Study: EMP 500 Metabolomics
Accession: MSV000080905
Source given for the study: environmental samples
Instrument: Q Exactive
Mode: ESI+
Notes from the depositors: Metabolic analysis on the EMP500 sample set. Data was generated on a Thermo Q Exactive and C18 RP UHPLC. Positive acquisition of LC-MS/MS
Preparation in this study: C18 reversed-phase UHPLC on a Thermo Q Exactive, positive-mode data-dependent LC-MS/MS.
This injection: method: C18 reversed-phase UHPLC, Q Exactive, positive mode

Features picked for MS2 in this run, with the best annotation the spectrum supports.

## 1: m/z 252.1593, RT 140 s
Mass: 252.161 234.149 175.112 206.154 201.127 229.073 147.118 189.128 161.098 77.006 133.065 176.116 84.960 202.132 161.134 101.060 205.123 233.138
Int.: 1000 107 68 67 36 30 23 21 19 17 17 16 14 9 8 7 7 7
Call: Composition C14H22NO3+; not identified further.
Assigned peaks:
  101.060: C5H9O2+
  133.065: C9H9O+
  147.118: C11H15+
  161.134: C12H17+
  175.112: C12H15O+
  189.128: C13H17O+
  205.123: C13H17O2+
  206.154: C13H20NO+
  234.149: C14H20NO2+
  252.161: C14H22NO3+ (precursor)

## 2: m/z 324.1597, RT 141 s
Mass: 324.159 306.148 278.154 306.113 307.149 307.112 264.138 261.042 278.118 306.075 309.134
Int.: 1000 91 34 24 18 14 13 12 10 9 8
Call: Composition C20H22NO3+; not identified further.
Assigned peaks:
  264.138: C18H18NO+
  278.118: C18H16NO2+
  278.154: C19H20NO+
  306.148: C20H20NO2+
  324.159: C20H22NO3+ (precursor)

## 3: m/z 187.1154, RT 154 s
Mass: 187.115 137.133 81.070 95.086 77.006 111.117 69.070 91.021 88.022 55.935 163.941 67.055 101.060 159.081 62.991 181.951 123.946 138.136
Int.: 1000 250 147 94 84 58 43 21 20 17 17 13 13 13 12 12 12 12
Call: Composition C10H19OS+; not identified further.
Assigned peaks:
  62.991: CH3OS+
  67.055: C5H7+
  69.070: C5H9+
  77.006: C2H5OS+
  81.070: C6H9+
  91.021: C3H7OS+
  95.086: C7H11+
  111.117: C8H15+
  137.133: C10H17+
  187.115: C10H19OS+ (precursor)

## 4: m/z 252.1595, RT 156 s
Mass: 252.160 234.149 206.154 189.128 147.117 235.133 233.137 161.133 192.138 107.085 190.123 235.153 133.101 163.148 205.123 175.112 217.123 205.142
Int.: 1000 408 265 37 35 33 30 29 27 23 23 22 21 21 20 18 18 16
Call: Composition C14H22NO3+; not identified further.
Assigned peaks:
  107.085: C8H11+
  133.101: C10H13+
  147.117: C11H15+
  161.133: C12H17+
  163.148: C12H19+
  175.112: C12H15O+
  189.128: C13H17O+
  190.123: C12H16NO+
  192.138: C12H18NO+
  205.123: C13H17O2+
  206.154: C13H20NO+
  217.123: C14H17O2+
  234.149: C14H20NO2+
  235.133: C14H19O3+
  252.160: C14H22NO3+ (precursor)

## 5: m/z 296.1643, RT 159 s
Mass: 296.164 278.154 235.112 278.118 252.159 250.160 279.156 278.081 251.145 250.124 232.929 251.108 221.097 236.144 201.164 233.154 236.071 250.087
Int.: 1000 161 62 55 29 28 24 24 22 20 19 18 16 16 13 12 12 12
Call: C19H22NO2+; most likely C19H21NO2 as [M+H]+. No structure assigned.
Assigned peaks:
  221.097: C16H13O+
  235.112: C17H15O+
  236.144: C17H18N+
  250.124: C17H16NO+
  250.160: C18H20N+
  251.108: C17H15O2+
  278.154: C19H20NO+
  296.164: C19H22NO2+ (precursor)
Ranked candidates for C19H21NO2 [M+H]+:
  Cc1cccc2c1Oc1ccccc1C1(O)CCN(C)CC21: 0.48
  Cc1ccc2c3c1OC1C(O)C=CC4C5N(C)CC5(C2)CC341: 0.04
  O=C1C=C2CC(c3ccccc3)C3CC2(O1)C1CCCCN31: 0.03
  none of these: 0.45

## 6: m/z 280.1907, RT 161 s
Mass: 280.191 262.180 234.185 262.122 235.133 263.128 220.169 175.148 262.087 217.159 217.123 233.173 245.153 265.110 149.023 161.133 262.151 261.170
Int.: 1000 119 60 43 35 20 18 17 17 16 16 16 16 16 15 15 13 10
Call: Composition C16H26NO3+; not identified further.
Assigned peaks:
  149.023: C8H5O3+
  161.133: C12H17+
  175.148: C13H19+
  217.123: C14H17O2+
  217.159: C15H21O+
  220.169: C14H22NO+
  234.185: C15H24NO+
  235.133: C14H19O3+
  245.153: C16H21O2+
  262.180: C16H24NO2+
  280.191: C16H26NO3+ (precursor)

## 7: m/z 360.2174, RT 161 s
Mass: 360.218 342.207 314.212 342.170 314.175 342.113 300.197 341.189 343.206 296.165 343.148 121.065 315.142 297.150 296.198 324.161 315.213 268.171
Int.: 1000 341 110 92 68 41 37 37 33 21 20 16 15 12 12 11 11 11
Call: Composition C21H30NO4+; not identified further.
Assigned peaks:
  121.065: C8H9O+
  296.165: C19H22NO2+
  300.197: C19H26NO2+
  314.175: C19H24NO3+
  314.212: C20H28NO2+
  342.207: C21H28NO3+
  360.218: C21H30NO4+ (precursor)

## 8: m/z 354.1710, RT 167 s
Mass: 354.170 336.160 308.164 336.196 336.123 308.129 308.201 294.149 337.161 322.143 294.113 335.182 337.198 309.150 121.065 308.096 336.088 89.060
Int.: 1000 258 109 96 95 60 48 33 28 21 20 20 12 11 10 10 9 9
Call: Composition C21H24NO4+; not identified further.
Assigned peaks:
  294.113: C18H16NO3+
  294.149: C19H20NO2+
  308.129: C19H18NO3+
  308.164: C20H22NO2+
  309.150: C20H21O3+
  322.143: C20H20NO3+
  336.160: C21H22NO3+
  354.170: C21H24NO4+ (precursor)

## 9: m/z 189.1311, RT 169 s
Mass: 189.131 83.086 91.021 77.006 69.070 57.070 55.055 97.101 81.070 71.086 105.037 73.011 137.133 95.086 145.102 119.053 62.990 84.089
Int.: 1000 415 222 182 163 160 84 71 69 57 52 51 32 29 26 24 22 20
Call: C10H21OS+; most likely C10H20OS as [M+H]+. No structure assigned.
Assigned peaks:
  55.055: C4H7+
  57.070: C4H9+
  62.990: CH3OS+
  69.070: C5H9+
  71.086: C5H11+
  73.011: C3H5S+
  77.006: C2H5OS+
  81.070: C6H9+
  83.086: C6H11+
  91.021: C3H7OS+
  95.086: C7H11+
  97.101: C7H13+
  105.037: C4H9OS+
  119.053: C5H11OS+
  137.133: C10H17+
  189.131: C10H21OS+ (precursor)

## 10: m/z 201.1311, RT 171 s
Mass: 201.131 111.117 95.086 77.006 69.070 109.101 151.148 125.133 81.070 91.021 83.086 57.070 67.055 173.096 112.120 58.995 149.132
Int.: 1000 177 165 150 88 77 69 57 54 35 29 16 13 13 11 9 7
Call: Composition C11H21OS+; not identified further.
Assigned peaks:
  57.070: C4H9+
  58.995: C2H3S+
  67.055: C5H7+
  69.070: C5H9+
  77.006: C2H5OS+
  81.070: C6H9+
  83.086: C6H11+
  91.021: C3H7OS+
  95.086: C7H11+
  109.101: C8H13+
  111.117: C8H15+
  125.133: C9H17+
  149.132: C11H17+
  151.148: C11H19+
  201.131: C11H21OS+ (precursor)

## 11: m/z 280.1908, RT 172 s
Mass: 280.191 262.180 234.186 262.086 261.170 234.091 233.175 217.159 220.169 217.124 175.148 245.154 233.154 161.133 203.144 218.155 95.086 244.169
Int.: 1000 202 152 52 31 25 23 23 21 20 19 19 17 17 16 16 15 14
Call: C16H26NO3+; most likely C16H25NO3 as [M+H]+. No structure assigned.
Assigned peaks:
  95.086: C7H11+
  161.133: C12H17+
  175.148: C13H19+
  203.144: C14H19O+
  217.124: C14H17O2+
  217.159: C15H21O+
  218.155: C14H20NO+
  220.169: C14H22NO+
  233.154: C15H21O2+
  234.186: C15H24NO+
  244.169: C16H22NO+
  245.154: C16H21O2+
  262.180: C16H24NO2+
  280.191: C16H26NO3+ (precursor)

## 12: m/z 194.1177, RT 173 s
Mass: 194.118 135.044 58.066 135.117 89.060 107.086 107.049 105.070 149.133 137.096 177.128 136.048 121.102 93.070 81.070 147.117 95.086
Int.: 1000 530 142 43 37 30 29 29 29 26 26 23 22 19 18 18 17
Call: Composition C11H16NO2+; not identified further.
Assigned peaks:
  58.066: C3H8N+
  105.070: C8H9+
  107.049: C7H7O+
  107.086: C8H11+
  121.102: C9H13+
  135.044: C8H7O2+
  135.117: C10H15+
  137.096: C9H13O+
  194.118: C11H16NO2+ (precursor)
Ranked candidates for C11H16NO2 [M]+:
  (4-carboxyphenyl)methyl-trimethylazanium, C[N+](C)(C)Cc1ccc(C(=O)O)cc1: 0.30
  none of these: 0.70

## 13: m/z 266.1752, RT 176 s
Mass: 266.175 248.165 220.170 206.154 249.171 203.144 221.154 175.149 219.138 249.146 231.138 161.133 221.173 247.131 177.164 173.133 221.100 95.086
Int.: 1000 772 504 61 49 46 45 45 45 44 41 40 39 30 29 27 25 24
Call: C15H24NO3+; most likely C15H23NO3 as [M+H]+. No structure assigned.
Assigned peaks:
  161.133: C12H17+
  175.149: C13H19+
  203.144: C14H19O+
  206.154: C13H20NO+
  219.138: C14H19O2+
  220.170: C14H22NO+
  221.154: C14H21O2+
  231.138: C15H19O2+
  248.165: C15H22NO2+
  266.175: C15H24NO3+ (precursor)
Ranked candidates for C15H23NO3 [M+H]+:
  CC1=C(C(=O)NCC(C)C)C2(CCCCC2)OC1=O (in silico): 0.08
  CCCCNC(=O)C1=C(C)C(=O)OC12CCCCC2: 0.06
  CCC(C)C1NC(=O)C(=C(O)C2CCCCC2)C1=O: 0.05
  CCC(C)NC(=O)C1=C(C)C(=O)OC12CCCCC2: 0.05
  none of these: 0.76

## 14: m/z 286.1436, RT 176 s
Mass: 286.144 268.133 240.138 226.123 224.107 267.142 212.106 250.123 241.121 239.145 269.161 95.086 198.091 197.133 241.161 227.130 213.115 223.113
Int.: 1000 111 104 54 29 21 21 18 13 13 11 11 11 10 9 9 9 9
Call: C17H20NO3+; most likely C17H19NO3 as [M+H]+. No structure assigned.
Assigned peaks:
  95.086: C7H11+
  197.133: C15H17+
  198.091: C13H12NO+
  212.106: C14H14NO+
  223.113: C16H15O+
  224.107: C15H14NO+
  226.123: C15H16NO+
  240.138: C16H18NO+
  241.121: C16H17O2+
  250.123: C17H16NO+
  268.133: C17H18NO2+
  286.144: C17H20NO3+ (precursor)

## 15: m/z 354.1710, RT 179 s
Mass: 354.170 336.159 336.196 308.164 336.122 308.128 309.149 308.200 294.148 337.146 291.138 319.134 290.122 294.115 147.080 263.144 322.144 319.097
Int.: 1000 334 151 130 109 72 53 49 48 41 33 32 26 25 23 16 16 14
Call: Composition C21H24NO4+; not identified further.
Assigned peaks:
  147.080: C10H11O+
  263.144: C19H19O+
  291.138: C20H19O2+
  294.148: C19H20NO2+
  308.128: C19H18NO3+
  308.164: C20H22NO2+
  309.149: C20H21O3+
  319.134: C21H19O3+
  322.144: C20H20NO3+
  336.159: C21H22NO3+
  354.170: C21H24NO4+ (precursor)

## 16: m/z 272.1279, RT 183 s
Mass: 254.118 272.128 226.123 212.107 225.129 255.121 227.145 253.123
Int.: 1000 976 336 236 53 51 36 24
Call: Ion formula probably C16H18NO3+. This ion alone may not settle the call.
Assigned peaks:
  212.107: C14H14NO+
  226.123: C15H16NO+
  254.118: C16H16NO2+
  272.128: C16H18NO3+ (precursor)

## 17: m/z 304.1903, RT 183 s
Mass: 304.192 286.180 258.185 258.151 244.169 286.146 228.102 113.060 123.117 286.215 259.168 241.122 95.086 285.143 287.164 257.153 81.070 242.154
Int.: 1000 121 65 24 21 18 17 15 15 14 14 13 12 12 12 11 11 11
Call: Composition C18H26NO3+; not identified further.
Assigned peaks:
  81.070: C6H9+
  95.086: C7H11+
  113.060: C6H9O2+
  123.117: C9H15+
  241.122: C16H17O2+
  242.154: C16H20NO+
  244.169: C16H22NO+
  257.153: C17H21O2+
  258.151: C16H20NO2+
  258.185: C17H24NO+
  286.180: C18H24NO2+
  287.164: C18H23O3+
  304.192: C18H26NO3+ (precursor)

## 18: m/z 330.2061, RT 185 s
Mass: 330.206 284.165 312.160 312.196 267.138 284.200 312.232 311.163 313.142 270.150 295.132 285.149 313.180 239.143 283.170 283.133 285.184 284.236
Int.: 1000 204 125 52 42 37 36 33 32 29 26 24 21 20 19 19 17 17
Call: Composition C20H28NO3+; not identified further.
Assigned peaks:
  239.143: C17H19O+
  267.138: C18H19O2+
  270.150: C17H20NO2+
  283.170: C19H23O2+
  284.165: C18H22NO2+
  284.200: C19H26NO+
  285.149: C18H21O3+
  285.184: C19H25O2+
  312.196: C20H26NO2+
  313.180: C20H25O3+
  330.206: C20H28NO3+ (precursor)

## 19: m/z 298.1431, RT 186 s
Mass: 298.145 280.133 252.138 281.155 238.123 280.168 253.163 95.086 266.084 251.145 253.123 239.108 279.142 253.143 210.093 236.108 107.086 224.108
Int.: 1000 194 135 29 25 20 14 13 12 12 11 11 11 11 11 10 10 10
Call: C18H20NO3+; most likely C18H19NO3 as [M+H]+. No structure assigned.
Assigned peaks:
  95.086: C7H11+
  107.086: C8H11+
  210.093: C14H12NO+
  224.108: C15H14NO+
  236.108: C16H14NO+
  238.123: C16H16NO+
  239.108: C16H15O2+
  252.138: C17H18NO+
  253.123: C17H17O2+
  280.133: C18H18NO2+
  298.145: C18H20NO3+ (precursor)

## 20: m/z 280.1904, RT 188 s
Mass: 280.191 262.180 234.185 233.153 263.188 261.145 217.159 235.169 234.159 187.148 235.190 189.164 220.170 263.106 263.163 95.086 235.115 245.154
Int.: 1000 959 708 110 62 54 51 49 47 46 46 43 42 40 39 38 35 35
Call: C16H26NO3+; most likely C16H25NO3 as [M+H]+. No structure assigned.
Assigned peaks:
  187.148: C14H19+
  189.164: C14H21+
  217.159: C15H21O+
  220.170: C14H22NO+
  233.153: C15H21O2+
  234.185: C15H24NO+
  235.169: C15H23O2+
  262.180: C16H24NO2+
  263.163: C16H23O3+
  280.191: C16H26NO3+ (precursor)

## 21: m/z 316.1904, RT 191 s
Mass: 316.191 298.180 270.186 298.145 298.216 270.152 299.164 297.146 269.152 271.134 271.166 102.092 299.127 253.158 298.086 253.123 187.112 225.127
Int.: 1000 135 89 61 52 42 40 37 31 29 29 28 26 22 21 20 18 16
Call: Composition C19H26NO3+; not identified further.
Assigned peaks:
  187.112: C13H15O+
  225.127: C16H17O+
  253.123: C17H17O2+
  253.158: C18H21O+
  270.186: C18H24NO+
  271.134: C17H19O3+
  298.180: C19H24NO2+
  299.164: C19H23O3+
  316.191: C19H26NO3+ (precursor)

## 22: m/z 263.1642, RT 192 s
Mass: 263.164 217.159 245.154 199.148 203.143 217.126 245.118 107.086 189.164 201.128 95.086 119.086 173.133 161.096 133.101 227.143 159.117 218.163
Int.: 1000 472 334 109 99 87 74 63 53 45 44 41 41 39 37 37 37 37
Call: Level 3: related to the [M+H]+ ion of parthenolide, C=C1C(=O)OC2C1CCC(C)=CCCC1(C)OC21, with +CH2 (+14.0157 Da). That gives C16H22O3 ([M+H]+). Likely change: one more CH2 (methylated form or homolog). The formula is firmer than the structure.
Assigned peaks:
  95.086: C7H11+
  107.086: C8H11+
  119.086: C9H11+
  133.101: C10H13+
  159.117: C12H15+
  161.096: C11H13O+
  173.133: C13H17+
  189.164: C14H21+
  199.148: C15H19+
  203.143: C14H19O+
  217.159: C15H21O+
  227.143: C16H19O+
  245.154: C16H21O2+
  263.164: C16H23O3+ (precursor)

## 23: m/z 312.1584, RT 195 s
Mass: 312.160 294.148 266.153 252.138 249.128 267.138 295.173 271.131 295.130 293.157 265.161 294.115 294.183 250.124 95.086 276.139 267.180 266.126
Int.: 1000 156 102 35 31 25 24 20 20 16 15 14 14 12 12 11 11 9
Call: Composition C19H22NO3+; not identified further. Possibly formed in the source.
Assigned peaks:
  95.086: C7H11+
  249.128: C18H17O+
  250.124: C17H16NO+
  252.138: C17H18NO+
  266.153: C18H20NO+
  267.138: C18H19O2+
  276.139: C19H18NO+
  294.148: C19H20NO2+
  312.160: C19H22NO3+ (precursor)

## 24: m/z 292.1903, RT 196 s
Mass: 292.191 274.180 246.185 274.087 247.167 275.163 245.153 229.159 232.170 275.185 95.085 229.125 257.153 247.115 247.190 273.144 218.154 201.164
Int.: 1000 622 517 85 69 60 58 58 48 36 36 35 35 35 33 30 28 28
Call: Composition C17H26NO3+; not identified further.
Assigned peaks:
  95.085: C7H11+
  201.164: C15H21+
  218.154: C14H20NO+
  229.159: C16H21O+
  232.170: C15H22NO+
  245.153: C16H21O2+
  246.185: C16H24NO+
  257.153: C17H21O2+
  274.180: C17H24NO2+
  275.163: C17H23O3+
  292.191: C17H26NO3+ (precursor)

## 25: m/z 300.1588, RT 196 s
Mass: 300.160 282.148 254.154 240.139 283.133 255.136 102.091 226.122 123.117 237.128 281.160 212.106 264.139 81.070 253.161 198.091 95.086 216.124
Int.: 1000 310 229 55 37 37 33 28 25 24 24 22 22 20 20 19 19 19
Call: C18H22NO3+; most likely C18H21NO3 as [M+H]+. No structure assigned.
Assigned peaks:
  81.070: C6H9+
  95.086: C7H11+
  102.091: C5H12NO+
  123.117: C9H15+
  198.091: C13H12NO+
  226.122: C15H16NO+
  237.128: C17H17O+
  240.139: C16H18NO+
  254.154: C17H20NO+
  264.139: C18H18NO+
  282.148: C18H20NO2+
  283.133: C18H19O3+
  300.160: C18H22NO3+ (precursor)

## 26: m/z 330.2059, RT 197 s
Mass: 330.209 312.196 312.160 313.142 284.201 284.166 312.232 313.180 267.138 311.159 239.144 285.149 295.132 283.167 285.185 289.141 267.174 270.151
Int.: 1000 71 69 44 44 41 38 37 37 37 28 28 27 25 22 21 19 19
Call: Composition C20H28NO3+; not identified further.
Assigned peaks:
  239.144: C17H19O+
  267.138: C18H19O2+
  267.174: C19H23O+
  284.166: C18H22NO2+
  284.201: C19H26NO+
  285.149: C18H21O3+
  285.185: C19H25O2+
  312.196: C20H26NO2+
  313.180: C20H25O3+
  330.209: C20H28NO3+ (precursor)

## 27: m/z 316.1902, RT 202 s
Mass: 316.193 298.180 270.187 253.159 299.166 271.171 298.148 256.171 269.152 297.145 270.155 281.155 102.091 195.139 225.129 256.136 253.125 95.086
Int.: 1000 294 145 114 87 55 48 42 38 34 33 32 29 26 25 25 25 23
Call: Composition C19H26NO3+; not identified further.
Assigned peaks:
  95.086: C7H11+
  195.139: C12H19O2+
  253.159: C18H21O+
  256.171: C17H22NO+
  270.187: C18H24NO+
  271.171: C18H23O2+
  281.155: C19H21O2+
  298.180: C19H24NO2+
  299.166: C19H23O3+
  316.193: C19H26NO3+ (precursor)

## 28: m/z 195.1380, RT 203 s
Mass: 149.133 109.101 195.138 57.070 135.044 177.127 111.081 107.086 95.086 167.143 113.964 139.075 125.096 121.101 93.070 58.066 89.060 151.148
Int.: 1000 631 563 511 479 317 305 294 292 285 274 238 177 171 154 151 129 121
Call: Composition C12H19O2+; not identified further.
Assigned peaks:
  57.070: C4H9+
  93.070: C7H9+
  95.086: C7H11+
  107.086: C8H11+
  109.101: C8H13+
  111.081: C7H11O+
  121.101: C9H13+
  125.096: C8H13O+
  139.075: C8H11O2+
  149.133: C11H17+
  151.148: C11H19+
  167.143: C11H19O+
  177.127: C12H17O+
  195.138: C12H19O2+ (precursor)

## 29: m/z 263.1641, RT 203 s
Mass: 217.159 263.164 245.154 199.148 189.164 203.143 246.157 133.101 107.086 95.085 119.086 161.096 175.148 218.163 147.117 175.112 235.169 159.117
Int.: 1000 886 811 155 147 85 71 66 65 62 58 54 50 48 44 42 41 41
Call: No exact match. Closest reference: Terrecyclic Acid, C=C1C(=O)CC2C3CCC(C(=O)O)C12CC3(C)C ([M+H]+ 249.1485), shifted by +14.0157 (+CH2). Likely C16H22O3, observed as [M+H]+. Reads as one more CH2 (methylated form or homolog). The scaffold is a hypothesis.
Assigned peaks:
  95.085: C7H11+
  107.086: C8H11+
  119.086: C9H11+
  133.101: C10H13+
  147.117: C11H15+
  159.117: C12H15+
  161.096: C11H13O+
  175.112: C12H15O+
  175.148: C13H19+
  189.164: C14H21+
  199.148: C15H19+
  203.143: C14H19O+
  217.159: C15H21O+
  235.169: C15H23O2+
  245.154: C16H21O2+
  263.164: C16H23O3+ (precursor)
